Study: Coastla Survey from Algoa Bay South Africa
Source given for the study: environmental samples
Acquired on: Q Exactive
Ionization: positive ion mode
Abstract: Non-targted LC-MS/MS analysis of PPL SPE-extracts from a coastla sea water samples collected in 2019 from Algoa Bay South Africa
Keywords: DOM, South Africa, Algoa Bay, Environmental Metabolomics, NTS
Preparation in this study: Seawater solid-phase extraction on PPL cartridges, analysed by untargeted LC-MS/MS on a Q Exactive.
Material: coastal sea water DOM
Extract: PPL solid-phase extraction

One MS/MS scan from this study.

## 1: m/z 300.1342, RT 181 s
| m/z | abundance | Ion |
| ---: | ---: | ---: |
| 300.1341 | 100.0 | C16H18N3O3+ (precursor) |
| 283.1750 | 0.5 |  |
| 283.1401 | 1.0 |  |
| 256.1441 | 1.8 | C15H18N3O+ loss of CO2 |
| 254.1287 | 20.1 | C15H16N3O+ loss of CH2O2 |
| 241.1193 | 1.4 |  |
| 237.1346 | 2.9 |  |
| 226.1347 | 0.9 | C14H16N3+ loss of C2H2O3 |
| 201.0985 | 1.3 |  |
| 195.1127 | 2.1 | C10H15N2O2+ |
| 187.1079 | 0.5 |  |
| 158.0600 | 3.9 | C10H8NO+ |
| 157.1333 | 1.6 |  |
| 155.0814 | 12.5 | C7H11N2O2+ |
| 146.0602 | 0.6 |  |
| 133.0858 | 0.8 |  |
| 130.0650 | 1.0 | C9H8N+ |
| 127.0867 | 1.5 | C6H11N2O+ |
| 116.0708 | 4.3 | C5H10NO2+ |
| 115.0868 | 0.9 | C5H11N2O+ |
| 111.0921 | 1.0 | C6H11N2+ |
| 109.0762 | 0.7 |  |
| 100.0762 | 1.1 | C5H10NO+ |
| 99.0920 | 2.7 | C5H11N2+ |
| 89.0603 | 1.8 |  |
| 86.0969 | 3.0 | C5H12N+ |
| 84.0812 | 0.7 |  |
| 82.0657 | 2.7 | C5H8N+ |
Assignment: Ion formula probably C16H18N3O3+.
Candidates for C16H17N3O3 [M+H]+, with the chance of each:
- O=C1C2CC3(O)c4ccccc4NC3N2C(=O)C2CCCN12 0.42
- none of these 0.58
